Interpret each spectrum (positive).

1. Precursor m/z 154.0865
70.0655:6[C4H8N+] 71.0496:4 80.0498:4 81.0702:2 82.0655:2 83.0368:3 83.0734:1 84.0447:29[C4H6NO+] 84.0811:5[C5H10N+] 87.0445:1 92.0496:3 94.0656:1 96.0809:1 98.0603:4 98.0965:3 108.0446:11[C6H6NO+] 108.0810:12[C7H10N+] 109.0651:1 110.0603:6[C6H8NO+] 111.0447:5[C6H7O2+] 126.0551:2 126.0916:100[C7H12NO+] 136.0396:13 136.0759:8[C8H10NO+] 137.0598:1 139.0350:1 154.0865:40[precursor]
Annotation: Ion formula C8H12NO2+; adduct and structure open. Estimated probability 1.00. Eluted at 7.9 min.

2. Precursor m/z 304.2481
71.0498:1 79.0546:6[C6H7+] 81.0701:24[C6H9+] 83.0858:9[C6H11+] 84.0810:2 91.0544:4 93.0702:9[C7H9+] 95.0857:25[C7H11+] 97.0649:1 97.1013:4 105.0700:3 107.0857:4[C8H11+] 109.1014:12[C8H13+] 119.0858:3 121.1013:6[C9H13+] 123.0804:2 123.1169:4 131.0858:2 133.1013:2 135.1169:4[C10H15+] 147.1168:1 150.0999:2 224.2378:31[C15H30N+] 226.2170:10[C14H28NO+] 240.1056:2 250.2164:16[C16H28NO+] 258.1164:1 268.2272:12[C16H30NO2+] 286.2376:100[C16H32NO3+] 304.2480:84[precursor]
Annotation: Likely formula C16H33NO4 ([M+H]+, ion C16H34NO4+). Estimated probability 0.95. Eluted at 8.1 min.

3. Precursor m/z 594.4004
70.0655:2 73.0287:2 81.0701:3 84.0810:15[C5H10N+] 85.0286:6[C4H5O2+] 91.0391:5[C3H7O3+] 91.0542:2 93.0701:3 95.0859:2 97.0286:3 105.0700:3 107.0856:4 109.1012:2 112.0758:9[C6H10NO+] 119.0859:2 121.1017:3 127.0389:2 131.0857:4[C10H11+] 133.1011:2 135.1168:2 140.1070:3 145.1013:5[C11H13+] 147.1170:9[C11H15+] 149.0961:3 159.1172:6[C12H15+] 161.1328:20[C12H17+] 163.1119:2 173.1326:4 185.1329:2 255.2109:32[C19H27+] 273.2215:4[C19H29O+] 435.2746:12[C25H39O6+] 547.3594:2 576.3904:100[C33H54NO7+] 577.3776:5 594.4006:31[precursor]
Annotation: Likely formula C33H55NO8 ([M+H]+, ion C33H56NO8+). Likely class: Steroids and steroid derivatives. Estimated probability 0.97. Eluted at 8.4 min.
Structure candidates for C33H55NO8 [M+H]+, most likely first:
- 12% CC1CNC2(OC3CC4C5CCC6CC(OC7OC(CO)C(O)C(O)C7O)CCC6(C)C5CCC4(C)C3C2C)C(O)C1 (in silico)
- 88% something else

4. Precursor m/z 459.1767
86.0966:5[C5H12N+] 87.0443:1 104.0709:2 109.0286:3 135.0441:1 147.0442:6[C9H7O2+] 163.0393:4 177.0185:5[C9H5O4+] 191.0341:100[C10H7O4+] 195.0290:10[C9H7O5+] 209.0449:3 218.0449:1 219.0293:50[C11H7O5+] 236.0557:31[C11H10NO5+] 237.0396:2 269.0805:2 311.0912:19[C18H15O5+] 339.0871:25[C19H15O6+] 356.1136:13[C19H18NO6+]
Annotation: Ion formula C23H27N2O8+; adduct and structure open. This ion alone may not settle the call. Estimated probability 0.94. Eluted at 8.2 min.

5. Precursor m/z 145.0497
71.0132:2 71.0495:26[C4H7O+] 72.0812:3 74.0715:1 81.0338:12[C5H5O+] 83.0130:1 85.0286:27[C4H5O2+] 87.0441:1 89.0388:2 91.0540:1 97.0077:2 97.0286:7[C5H5O2+] 99.0442:100[C5H7O2+] 100.0758:2 101.0234:2 103.9558:2 105.0701:2 109.0287:2 115.0391:2 117.0336:2 117.0699:4 121.9663:26 122.0194:10 127.0391:23[C6H7O3+] 145.0497:15[precursor]
Annotation: Ion formula C6H9O4+; adduct and structure open. Estimated probability 1.00. Eluted at 8.4 min.

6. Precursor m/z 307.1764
70.0655:2 72.0811:7[C4H10N+] 84.0445:1 84.0811:2 86.0965:2 89.0386:1 89.1075:1 97.0760:1 98.0601:1 114.1028:19[C5H12N3+ from *CCCCN=C(N)N] 115.0870:2 117.0336:6 130.0862:1 131.1292:7[C5H15N4+ from *NCCCCN=C(N)N] 145.0286:40[C9H5O2+] 146.0605:2 147.0443:3 149.0600:2 157.1088:1 161.1284:3 163.0393:2 177.0549:100[C10H9O3+ feruloyl acylium] 190.1229:1 247.1445:3 248.1279:3 290.1496:8 307.1762:61[precursor]
Annotation: C15H22N4O3, seen as [M+H]+. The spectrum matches Feruloyl agmatine, COc1cc(C=CC(=O)NCCCCN=C(N)N)ccc1O (MSI level 2). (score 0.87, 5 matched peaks). Eluted at 7.8 min.

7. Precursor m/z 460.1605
86.0603:3 87.0442:10[C4H7O2+] 104.0707:24[C4H10NO2+] 109.0283:2 135.0444:1 147.0442:3 163.0391:4[C9H7O3+] 177.0185:6[C9H5O4+] 191.0341:100[C10H7O4+] 195.0290:11[C9H7O5+] 209.0449:3 219.0293:23[C11H7O5+] 237.0397:68[C11H9O6+] 269.0805:1 311.0910:12[C18H15O5+] 339.0868:4[C19H15O6+] 357.0974:19[C19H17O7+]
Annotation: Ion formula C23H26NO9+; adduct and structure open. Estimated probability 0.93. Eluted at 8.3 min.

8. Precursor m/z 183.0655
71.0495:1 79.0544:4 81.0336:5[C5H5O+] 81.0701:4[C6H9+] 85.0285:6[C4H5O2+] 87.0441:1 91.0542:5[C7H7+] 93.0698:3 95.0492:10[C6H7O+] 95.0858:8[C7H11+] 97.0650:3 99.0440:4[C5H7O2+] 101.0232:4 105.0699:9[C8H9+] 109.0285:30[C6H5O2+] 109.0653:6[C7H9O+] 109.1011:3 111.0441:3 111.0916:4 113.0599:2 119.0492:2 119.0856:5 123.0441:100[C7H7O2+] 123.0805:22 126.0312:15[C6H6O3+•] 133.0647:5 137.0599:34[C8H9O2+] 137.0959:9 139.0866:23 141.0547:98[C7H9O3+] 142.0776:2 155.0858:16 165.0545:7[C9H9O3+] 165.0914:6 168.0937:6 183.0652:64[precursor]
Annotation: Ion formula C9H11O4+; adduct and structure open. Estimated probability 0.99. Eluted at 8.0 min.

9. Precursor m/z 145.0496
71.0133:2 71.0495:26[C4H7O+] 72.0811:1 73.0288:1 81.0338:15[C5H5O+] 83.0131:2 84.9921:1 85.0286:41[C4H5O2+] 87.0442:2 89.0385:1 91.0546:1 97.0077:1 97.0286:12[C5H5O2+] 99.0442:100[C5H7O2+] 100.0758:1 101.0234:2 103.9559:2 105.0700:3 109.0285:3 115.0391:2 117.0337:1 117.0701:4 121.9663:19 122.0194:8 127.0391:24[C6H7O3+] 130.0779:3 145.0497:19[precursor]
Annotation: Ion formula C6H9O4+; adduct and structure open. Estimated probability 1.00. Eluted at 8.3 min.

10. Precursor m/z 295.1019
71.0131:8[C3H3O2+] 73.0288:100[C3H5O2+] 81.0338:3 85.0286:63[C4H5O2+] 86.0966:2 87.0443:6[C4H7O2+] 91.0391:3 97.0286:69[C5H5O2+] 99.0442:2 103.0389:1 109.0287:3 115.0391:69[C5H7O3+] 127.0391:15[C6H7O3+] 133.0498:12[C5H9O4+] 145.0499:13[C6H9O4+] 150.0777:1 163.0608:2 241.0700:3
Annotation: Ion formula C11H19O9+; adduct and structure open. Estimated probability 1.00. Eluted at 8.4 min.

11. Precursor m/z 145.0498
71.0131:2 71.0495:27[C4H7O+] 72.0812:5 74.0716:2 81.0338:11[C5H5O+] 85.0286:18[C4H5O2+] 89.0388:2 97.0078:1 97.0286:4 99.0442:100[C5H7O2+] 100.0758:1 101.0236:2 103.9556:1 105.0700:3 115.0392:2 115.0541:1 117.0336:2 117.0700:4 121.9663:12 122.0194:8 127.0391:23[C6H7O3+] 130.0779:2 145.0497:16[precursor]
Annotation: Ion formula C6H9O4+; adduct and structure open. Estimated probability 1.00. Eluted at 8.0 min.

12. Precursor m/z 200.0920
70.0654:1 71.0495:1 84.0446:10[C4H6NO+] 84.0809:1 108.0808:3 126.0915:32[C7H12NO+] 130.0500:4[C5H8NO3+] 136.0758:2 154.0864:100[C8H12NO2+] 182.0812:2 200.0918:15[precursor]
Annotation: Ion formula C9H14NO4+; adduct and structure open. Likely class: Carboxylic acids and derivatives. Estimated probability 1.00. Eluted at 7.8 min.

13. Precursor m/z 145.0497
71.0132:2 71.0495:27[C4H7O+] 81.0338:10[C5H5O+] 84.9922:1 85.0286:16[C4H5O2+] 89.0387:8 97.0078:2 97.0285:3 99.0442:100[C5H7O2+] 101.0235:2 105.0699:1 115.0391:1 117.0336:8 117.0700:3 121.9663:12 122.0194:10 127.0391:22[C6H7O3+] 145.0497:17[precursor]
Annotation: Ion formula C6H9O4+; adduct and structure open. Estimated probability 1.00. Eluted at 7.8 min.

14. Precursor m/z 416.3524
70.0655:5[C4H8N+] 79.0545:1[C6H7+] 81.0701:2[C6H9+] 91.0543:1[C7H7+] 93.0701:1[C7H9+] 95.0856:1[C7H11+] 105.0700:2[C8H9+] 107.0857:2[C8H11+] 109.1012:1[C8H13+] 114.0914:3[C6H12NO+] 119.0857:2[C9H11+] 121.1013:2[C9H13+] 124.1123:2[C8H14N+] 126.1279:3[C8H16N+] 131.0855:1[C10H11+] 133.1012:2[C10H13+] 135.1170:2[C10H15+] 145.1013:2[C11H13+] 147.1169:4[C11H15+] 149.1325:1[C11H17+] 151.1117:1[C10H15O+] 159.1171:3[C12H15+] 161.1327:22[C12H17+] 163.1122:1[C11H15O+] 173.1325:2[C13H17+] 185.1326:1[C14H17+] 187.1485:1[C14H19+] 199.1486:1[C15H19+] 213.1638:1[C16H21+] 215.1792:1[C16H23+] 255.2109:10[C19H27+] 273.2212:8[C19H29O+] 398.3423:12[C27H44NO+] 416.3528:100[precursor]
Annotation: C27H45NO2, seen as [M+H]+. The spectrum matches Tomatidine, CC1CCC2(NC1)OC1CC3C4CCC5CC(O)CCC5(C)C4CCC3(C)C1C2C (MSI level 2). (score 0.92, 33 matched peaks). Eluted at 8.4 min.

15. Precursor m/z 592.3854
70.0655:11[C4H8N+] 81.0702:9[C6H9+] 84.0811:8[C5H10N+] 85.0286:17[C4H5O2+] 91.0391:16[C3H7O3+] 91.0542:5[C7H7+] 95.0857:7[C7H11+] 97.0286:12[C5H5O2+] 105.0701:10[C8H9+] 107.0856:10[C8H11+] 109.0285:11[C6H5O2+] 109.1013:6[C8H13+] 119.0857:8[C9H11+] 121.1013:7[C9H13+] 123.0807:11[C8H11O+] 127.0392:6[C6H7O3+] 131.0858:6[C10H11+] 133.1012:10[C10H13+] 135.1171:5[C10H15+] 140.1073:9[C8H14NO+] 145.1013:16[C11H13+] 147.0807:20[C10H11O+] 147.1170:27[C11H15+] 159.1171:18[C12H15+] 161.1328:55[C12H17+] 165.0913:25[C10H13O2+] 173.1327:10[C13H17+] 253.1955:7[C19H25+] 255.2110:100[C19H27+] 273.2213:14[C19H29O+] 435.2749:45[C25H39O6+] 557.3491:9[C33H49O7+] 563.3593:32[C32H51O8+] 574.3750:52[C33H52NO7+] 575.3588:19[C33H51O8+] 592.3863:49[precursor]
Annotation: Likely formula C33H53NO8 ([M+H]+, ion C33H54NO8+). Likely class: Steroids and steroid derivatives. Estimated probability 0.93. Eluted at 8.2 min.
Structure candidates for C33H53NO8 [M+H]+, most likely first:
- 15% CC1CNC2(OC3CC4C5CCC6CC(OC7OC(CO)C(O)C(O)C7O)CCC6(C)C5CCC4(C)C3C2C)C(=O)C1 (in silico)
- 85% something else

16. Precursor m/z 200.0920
84.0446:10[C4H6NO+] 108.0808:3 126.0914:32[C7H12NO+] 130.0500:3 136.0758:1 154.0609:2 154.0864:100[C8H12NO2+] 182.0810:2 200.0919:15[precursor]
Annotation: Ion formula C9H14NO4+; adduct and structure open. Likely class: Carboxylic acids and derivatives. Estimated probability 1.00. Eluted at 8.0 min.

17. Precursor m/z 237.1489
70.0736:9 71.0495:10[C4H7O+] 79.0545:40[C6H7+] 81.0338:8[C5H5O+] 81.0701:15[C6H9+] 85.0650:25[C5H9O+] 91.0544:26[C7H7+] 93.0700:44[C7H9+] 95.0493:9[C6H7O+] 95.0857:15[C7H11+] 97.0650:13[C6H9O+] 105.0700:15[C8H9+] 107.0493:19[C7H7O+] 107.0857:20[C8H11+] 111.0806:9[C7H11O+] 117.0700:22[C9H9+] 119.0857:10[C9H11+] 121.0650:65[C8H9O+] 123.0805:10[C8H11O+] 125.0598:7[C7H9O2+] 131.0857:30[C10H11+] 135.0806:36[C9H11O+] 137.0963:8[C9H13O+] 145.1015:12[C11H13+] 149.0600:14[C9H9O2+] 159.1171:14[C12H15+] 163.0756:23[C10H11O2+] 173.1328:30[C13H17+] 183.1171:12[C14H15+] 191.0341:17 191.1429:11[C13H19O+] 192.0659:10 201.1277:23[C14H17O+] 219.1384:23[C14H19O2+] 220.0726:8 237.1485:100[precursor]
Annotation: Ion formula C14H21O3+; adduct and structure open. Estimated probability 1.00. Eluted at 7.9 min.

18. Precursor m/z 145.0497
71.0132:2 71.0495:27[C4H7O+] 72.0811:4 74.0715:1 81.0338:12[C5H5O+] 83.0131:1 84.9924:1 85.0286:31[C4H5O2+] 87.0079:1 87.0440:1 89.0387:3 91.0546:1 97.0080:1 97.0286:10[C5H5O2+] 99.0442:100[C5H7O2+] 100.0758:2 101.0234:2 105.0701:2 109.0284:2 115.0391:2 115.0545:2 117.0335:3 117.0700:7 118.0653:3 121.9663:14 122.0194:7 127.0391:24[C6H7O3+] 130.0779:1 145.0496:17[precursor]
Annotation: Ion formula C6H9O4+; adduct and structure open. Estimated probability 1.00. Eluted at 8.1 min.

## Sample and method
Species: Solanum lycopersicum
MS platform: Q Exactive
Preparation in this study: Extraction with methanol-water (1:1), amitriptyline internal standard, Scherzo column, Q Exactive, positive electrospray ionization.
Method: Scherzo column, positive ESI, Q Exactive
Material: Core
Extract: methanol-water (1:1)
Dataset: Tomato Endophyte Positive Mode
Accession: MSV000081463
